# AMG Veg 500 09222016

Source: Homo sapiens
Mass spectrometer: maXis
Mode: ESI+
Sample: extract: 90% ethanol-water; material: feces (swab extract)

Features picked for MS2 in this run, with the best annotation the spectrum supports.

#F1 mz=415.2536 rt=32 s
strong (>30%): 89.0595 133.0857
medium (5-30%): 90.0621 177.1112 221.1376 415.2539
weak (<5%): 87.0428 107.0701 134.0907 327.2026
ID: Composition C18H39O10+; not identified further. Likely class: Organooxygen compounds.
Assigned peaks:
- 87.0428 C4H7O2+
- 89.0595 C4H9O2+
- 107.0701 C4H11O3+
- 133.0857 C6H13O3+
- 177.1112 C8H17O4+
- 221.1376 C10H21O5+
- 415.2539 C18H39O10+ precursor

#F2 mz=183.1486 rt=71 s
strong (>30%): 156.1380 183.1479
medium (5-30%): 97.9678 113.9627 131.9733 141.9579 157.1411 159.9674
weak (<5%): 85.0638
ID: Likely formula C10H18N2O ([M+H]+, ion C10H19N2O+).
Assigned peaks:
- 85.0638 C5H9O+ (loss of C5H10N2)
- 156.1380 C9H18NO+ (loss of HCN)
- 183.1479 C10H19N2O+ precursor

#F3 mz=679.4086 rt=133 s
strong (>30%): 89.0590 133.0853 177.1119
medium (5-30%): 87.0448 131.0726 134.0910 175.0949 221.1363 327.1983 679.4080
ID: Composition C30H63O16+; not identified further.
Assigned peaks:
- 89.0590 C4H9O2+
- 133.0853 C6H13O3+
- 175.0949 C8H15O4+
- 177.1119 C8H17O4+
- 221.1363 C10H21O5+
- 327.1983 C14H31O8+
- 679.4080 C30H63O16+ precursor

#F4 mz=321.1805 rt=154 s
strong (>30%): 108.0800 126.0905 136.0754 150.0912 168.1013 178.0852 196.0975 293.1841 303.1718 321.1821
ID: Likely formula C17H24N2O4 ([M+H]+, ion C17H25N2O4+).
Assigned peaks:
- 108.0800 C7H10N+
- 126.0905 C7H12NO+
- 136.0754 C8H10NO+
- 150.0912 C9H12NO+
- 168.1013 C9H14NO2+
- 178.0852 C10H12NO2+
- 293.1841 C16H25N2O3+ (loss of CO)
- 321.1821 C17H25N2O4+ precursor

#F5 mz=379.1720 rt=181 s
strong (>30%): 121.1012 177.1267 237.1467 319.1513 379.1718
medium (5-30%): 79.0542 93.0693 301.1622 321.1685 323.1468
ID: Likely formula C18H28O7 ([M+Na]+, ion C18H28NaO7+). Likely class: Carboxylic acids and derivatives.
Assigned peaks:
- 79.0542 C6H7+
- 93.0693 C7H9+
- 121.1012 C9H13+
- 177.1267 C12H17O+
- 237.1467 C14H21O3+
- 319.1513 C16H24NaO5+ (loss of C2H4O2)
- 321.1685 C18H25O5+ (loss of H3NaO2)
- 379.1718 C18H28NaO7+ precursor

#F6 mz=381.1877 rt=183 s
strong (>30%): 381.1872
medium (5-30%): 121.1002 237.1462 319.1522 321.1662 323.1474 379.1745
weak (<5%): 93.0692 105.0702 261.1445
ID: Likely formula C18H30O7 ([M+Na]+, ion C18H30NaO7+).
Possible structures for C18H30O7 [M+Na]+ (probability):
- 2-[6-(2,4-diacetyloxybutyl)-3-methyloxan-2-yl]ethyl acetate, CC(=O)OCCC(CC1CCC(C)C(CCOC(C)=O)O1)OC(C)=O (16%)
- none of these (84%)
Assigned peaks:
- 93.0692 C7H9+
- 105.0702 C8H9+
- 121.1002 C9H13+
- 261.1445 C14H22NaO3+
- 321.1662 C16H26NaO5+ (loss of C2H4O2)
- 381.1872 C18H30NaO7+ precursor

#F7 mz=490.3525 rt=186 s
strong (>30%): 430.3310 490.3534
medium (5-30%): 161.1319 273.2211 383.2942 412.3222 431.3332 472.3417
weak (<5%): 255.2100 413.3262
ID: Likely formula C29H47NO5 ([M+H]+, ion C29H48NO5+).
Possible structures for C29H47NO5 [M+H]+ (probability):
- CC(=O)OC1CC(CO)CNC12OC1CC3C4CCC5CC(O)CCC5(C)C4CCC3(C)C1C2C (in silico) (15%)
- CC(=O)OC1CCC2(C)C(CCC3C2CCC2(C)C3CC3OC4(NCC(CO)CC4O)C(C)C32)C1 (in silico) (3%)
- none of these (82%)
Assigned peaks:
- 161.1319 C12H17+
- 255.2100 C19H27+
- 273.2211 C19H29O+
- 383.2942 C26H39O2+
- 430.3310 C27H44NO3+ (loss of C2H4O2)
- 472.3417 C29H46NO4+ (loss of H2O)
- 490.3534 C29H48NO5+ precursor

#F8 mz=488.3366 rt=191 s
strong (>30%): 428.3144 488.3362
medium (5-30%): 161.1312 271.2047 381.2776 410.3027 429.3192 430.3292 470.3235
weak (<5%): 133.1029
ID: Likely formula C29H45NO5 ([M+H]+, ion C29H46NO5+). Likely class: Steroids and steroid derivatives.
Assigned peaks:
- 161.1312 C12H17+
- 271.2047 C19H27O+
- 381.2776 C26H37O2+
- 410.3027 C27H40NO2+ (loss of C2H6O3)
- 428.3144 C27H42NO3+ (loss of C2H4O2)
- 430.3292 C27H44NO3+ (loss of C2H2O2)
- 470.3235 C29H44NO4+ (loss of H2O)
- 488.3362 C29H46NO5+ precursor

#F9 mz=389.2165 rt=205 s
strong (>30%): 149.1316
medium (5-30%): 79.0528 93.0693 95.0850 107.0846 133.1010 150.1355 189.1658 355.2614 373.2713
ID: Likely formula C19H32O8 ([M+H]+, ion C19H33O8+).
Assigned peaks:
- 93.0693 C7H9+
- 95.0850 C7H11+
- 107.0846 C8H11+
- 133.1010 C10H13+
- 149.1316 C11H17+

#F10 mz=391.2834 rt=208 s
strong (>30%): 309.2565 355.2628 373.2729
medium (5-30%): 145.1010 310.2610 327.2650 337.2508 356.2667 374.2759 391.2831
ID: Level 3: C24H38O4 | [M+H]+ | 12-Ketolithocholic acid or isomer | CC(CCC(=O)O)C1CCC2C3CCC4CC(O)CCC4(C)C3CC(=O)C12C.
Assigned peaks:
- 145.1010 C11H13+
- 309.2565 C23H33+ (loss of CH6O4)
- 327.2650 C23H35O+ (loss of CH2O2 + H2O)
- 337.2508 C24H33O+ (loss of 3 H2O)
- 355.2628 C24H35O2+ (loss of 2 H2O)
- 373.2729 C24H37O3+ (loss of H2O)
- 391.2831 C24H39O4+ precursor

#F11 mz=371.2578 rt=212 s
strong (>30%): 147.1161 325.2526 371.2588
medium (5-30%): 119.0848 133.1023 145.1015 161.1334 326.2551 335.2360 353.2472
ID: Composition C24H35O3+; not identified further.
Assigned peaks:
- 119.0848 C9H11+
- 145.1015 C11H13+
- 147.1161 C11H15+
- 325.2526 C23H33O+ (loss of CH2O2)
- 335.2360 C24H31O+ (loss of 2 H2O)
- 353.2472 C24H33O2+ (loss of H2O)
- 371.2588 C24H35O3+ precursor

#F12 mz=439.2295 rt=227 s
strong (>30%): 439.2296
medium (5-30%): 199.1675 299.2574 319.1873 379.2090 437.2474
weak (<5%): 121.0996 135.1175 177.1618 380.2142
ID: Likely formula C21H36O8 ([M+Na]+, ion C21H36NaO8+).
Assigned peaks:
- 199.1675 C12H23O2+
- 299.2574 C18H35O3+
- 439.2296 C21H36NaO8+ precursor

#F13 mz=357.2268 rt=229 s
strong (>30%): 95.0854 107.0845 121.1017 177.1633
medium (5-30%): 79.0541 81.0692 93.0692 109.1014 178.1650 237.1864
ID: Likely formula C19H32O6 ([M+H]+, ion C19H33O6+).
Assigned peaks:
- 79.0541 C6H7+
- 81.0692 C6H9+
- 93.0692 C7H9+
- 95.0854 C7H11+
- 107.0845 C8H11+
- 109.1014 C8H13+
- 121.1017 C9H13+
- 177.1633 C13H21+

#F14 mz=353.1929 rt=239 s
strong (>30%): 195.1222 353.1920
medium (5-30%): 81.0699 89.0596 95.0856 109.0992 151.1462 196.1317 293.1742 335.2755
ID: Likely formula C17H30O6 ([M+Na]+, ion C17H30NaO6+).
Possible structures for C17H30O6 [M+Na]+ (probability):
- CCCCCCCCC(OC(C)=O)C(COC(C)=O)OC(C)=O (in silico) (5%)
- 2,2-bis(acetyloxymethyl)nonyl acetate, CCCCCCCC(COC(C)=O)(COC(C)=O)COC(C)=O (5%)
- none of these (90%)
Assigned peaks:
- 81.0699 C6H9+
- 89.0596 C4H9O2+
- 95.0856 C7H11+
- 195.1222 C8H19O5+
- 293.1742 C17H25O4+ (loss of H5NaO2)
- 353.1920 C17H30NaO6+ precursor

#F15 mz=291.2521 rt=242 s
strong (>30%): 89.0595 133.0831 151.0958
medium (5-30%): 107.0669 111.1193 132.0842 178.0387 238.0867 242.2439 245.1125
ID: Likely formula C16H34O4 ([M+H]+, ion C16H35O4+). Likely class: Organooxygen compounds.
Possible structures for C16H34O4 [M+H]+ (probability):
- 2-[2-(2-decoxyethoxy)ethoxy]ethanol, CCCCCCCCCCOCCOCCOCCO (44%)
- 2-[2-[2-(3-methylnonoxy)ethoxy]ethoxy]ethanol, CCCCCCC(C)CCOCCOCCOCCO (4%)
- none of these (52%)
Assigned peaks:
- 151.0958 C6H15O4+

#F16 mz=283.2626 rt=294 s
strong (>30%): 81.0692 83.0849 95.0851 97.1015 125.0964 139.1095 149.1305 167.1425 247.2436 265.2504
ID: Composition C18H35O2+; not identified further.
Assigned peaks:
- 81.0692 C6H9+
- 83.0849 C6H11+
- 95.0851 C7H11+
- 97.1015 C7H13+
- 125.0964 C8H13O+
- 167.1425 C11H19O+
- 265.2504 C18H33O+ (loss of H2O)

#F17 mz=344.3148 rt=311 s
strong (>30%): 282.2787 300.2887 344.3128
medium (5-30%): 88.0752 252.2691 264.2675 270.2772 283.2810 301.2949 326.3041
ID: Likely formula C20H41NO3 ([M+H]+, ion C20H42NO3+).
Possible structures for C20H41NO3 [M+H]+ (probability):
- 4-(hydroxymethyl)-2-methyl-6-tetradecyl-1,3-oxazinan-5-ol, CCCCCCCCCCCCCCC1OC(C)NC(CO)C1O (10%)
- none of these (90%)
Assigned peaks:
- 88.0752 C4H10NO+
- 252.2691 C17H34N+ (loss of C3H8O3)
- 264.2675 C18H34N+ (loss of C2H8O3)
- 270.2772 C17H36NO+ (loss of C3H6O2)
- 282.2787 C18H36NO+ (loss of C2H6O2)
- 300.2887 C18H38NO2+ (loss of C2H4O)
- 326.3041 C20H40NO2+ (loss of H2O)
- 344.3128 C20H42NO3+ precursor

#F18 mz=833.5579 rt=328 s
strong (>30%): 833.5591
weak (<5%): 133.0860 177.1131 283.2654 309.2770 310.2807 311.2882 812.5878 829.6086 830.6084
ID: Unknown.

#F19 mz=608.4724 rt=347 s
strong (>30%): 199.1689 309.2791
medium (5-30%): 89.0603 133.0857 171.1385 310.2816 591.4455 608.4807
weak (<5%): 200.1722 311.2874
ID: Likely formula C32H62O9 ([M+NH4]+, ion C32H66NO9+).
Possible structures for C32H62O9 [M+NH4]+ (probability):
- CCCCCCCCC=CCCCCCCCC(=O)OCCOCCOCCOCCOCCOCCOCCO (in silico) (17%)
- none of these (83%)
Assigned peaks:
- 199.1689 C12H23O2+
- 309.2791 C20H37O2+
- 591.4455 C32H63O9+ (loss of NH3)

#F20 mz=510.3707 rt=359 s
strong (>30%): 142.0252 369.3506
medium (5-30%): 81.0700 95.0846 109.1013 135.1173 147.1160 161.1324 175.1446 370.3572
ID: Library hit: CC(C)CCCC(C)C1CCC2C3CC=C4CC(OP(=O)(O)OCCN)CCC4(C)C3CCC12C; C29H52NO4P; [M+H]+.
Assigned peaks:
- 81.0700 C6H9+
- 95.0846 C7H11+
- 109.1013 C8H13+
- 142.0252 C2H9NO4P+
- 147.1160 C11H15+
- 161.1324 C12H17+
- 369.3506 C27H45+ from *C1CCC2(C)C(=CCC3C2CCC2(C)C(C(C)CCCC(C)C)CCC32)C1

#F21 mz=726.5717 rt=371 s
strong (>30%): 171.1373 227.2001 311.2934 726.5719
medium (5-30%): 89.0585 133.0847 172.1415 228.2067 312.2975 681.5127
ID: Likely formula C38H76O11 ([M+NH4]+, ion C38H80NO11+).
Possible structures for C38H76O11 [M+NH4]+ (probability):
- CCCCCCCCCCCCCCCCCC(=O)OCCOCCOCCOCCOCCOCCOCCOCCOCCOCC (49%)
- CCCCCCCCCCCCOCCOCCOCCOCCOCCOCCOCCOCCOCCOC(=O)CCCCCCC (10%)
- CCCCCCCCC=CCCCCCCCCOCCOCCOCCOCCOCCOCCOCCOCCOCCOCCO (9%)
- CCCCCCCCCCCC(=O)OCCOCCOCCOCCOCCOCCOCCOCCOCCOCCCCCCCC (3%)
- none of these (29%)
Assigned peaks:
- 171.1373 C10H19O2+
- 227.2001 C14H27O2+
- 311.2934 C20H39O2+
- 681.5127 C36H73O11+ (loss of C2H7N)
- 726.5719 C38H80NO11+ precursor

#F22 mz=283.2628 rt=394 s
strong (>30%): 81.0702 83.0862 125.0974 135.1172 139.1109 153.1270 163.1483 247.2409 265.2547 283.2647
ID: Composition C18H35O2+; not identified further.
Assigned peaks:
- 81.0702 C6H9+
- 83.0862 C6H11+
- 135.1172 C10H15+
- 139.1109 C9H15O+
- 153.1270 C10H17O+
- 247.2409 C18H31+ (loss of 2 H2O)
- 283.2647 C18H35O2+ precursor

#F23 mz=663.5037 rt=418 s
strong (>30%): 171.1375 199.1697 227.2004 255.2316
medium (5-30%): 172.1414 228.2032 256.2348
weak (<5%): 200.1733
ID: Composition C36H71O10+; not identified further. Another ion of the same compound would help confirm this.
Assigned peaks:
- 171.1375 C10H19O2+
- 227.2004 C14H27O2+
- 255.2316 C16H31O2+

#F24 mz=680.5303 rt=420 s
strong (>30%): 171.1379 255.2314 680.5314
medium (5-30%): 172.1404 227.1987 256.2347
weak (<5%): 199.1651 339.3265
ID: Likely formula C36H70O10 ([M+NH4]+, ion C36H74NO10+).
Possible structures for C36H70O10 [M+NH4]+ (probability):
- CCCCCCCCCCCCCC(=O)OCCOCCOCCOCCOCCOCCOCCOC(=O)CCCCCCC (in silico) (20%)
- none of these (80%)
Assigned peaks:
- 171.1379 C10H19O2+
- 227.1987 C14H27O2+
- 255.2314 C16H31O2+
- 680.5314 C36H74NO10+ precursor

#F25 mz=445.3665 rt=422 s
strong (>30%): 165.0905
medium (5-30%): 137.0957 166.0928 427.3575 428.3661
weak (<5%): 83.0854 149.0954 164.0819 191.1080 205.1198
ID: Composition C29H49O3+; not identified further.
Assigned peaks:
- 137.0957 C9H13O+
- 165.0905 C10H13O2+
- 427.3575 C29H47O2+ (loss of H2O)

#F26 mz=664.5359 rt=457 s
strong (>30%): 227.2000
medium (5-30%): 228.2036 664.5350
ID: Likely formula C36H70O9 ([M+NH4]+, ion C36H74NO9+).
Possible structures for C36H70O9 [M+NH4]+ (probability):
- CCCCCCCCCCCC(=O)OCCOCCOCCOCCOCCOCCOC(=O)CCCCCCCCCCC (30%)
- none of these (70%)
Assigned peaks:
- 227.2000 C14H27O2+
- 664.5350 C36H74NO9+ precursor

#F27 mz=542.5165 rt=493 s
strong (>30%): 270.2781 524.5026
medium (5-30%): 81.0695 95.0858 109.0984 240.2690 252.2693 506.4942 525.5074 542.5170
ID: Likely formula C33H67NO4 ([M+H]+, ion C33H68NO4+).
Assigned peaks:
- 81.0695 C6H9+
- 95.0858 C7H11+
- 240.2690 C16H34N+
- 270.2781 C17H36NO+
- 524.5026 C33H66NO3+ (loss of H2O)
- 542.5170 C33H68NO4+ precursor

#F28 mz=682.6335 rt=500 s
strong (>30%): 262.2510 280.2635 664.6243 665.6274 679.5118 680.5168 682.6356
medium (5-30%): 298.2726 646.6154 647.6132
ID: Likely formula C42H83NO5 ([M+H]+, ion C42H84NO5+).
Assigned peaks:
- 262.2510 C18H32N+
- 280.2635 C18H34NO+
- 298.2726 C18H36NO2+
- 664.6243 C42H82NO4+ (loss of H2O)
- 682.6356 C42H84NO5+ precursor

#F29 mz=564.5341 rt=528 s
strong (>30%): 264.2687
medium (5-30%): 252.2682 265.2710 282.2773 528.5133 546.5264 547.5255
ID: Cer 18:1;O2/18:1, C36H69NO3, [M+H]+; ceramide by its class-specific fragments.
Assigned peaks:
- 252.2682 C17H34N+
- 264.2687 C18H34N+
- 282.2773 C18H36NO+
- 528.5133 C36H66NO+ (loss of 2 H2O)
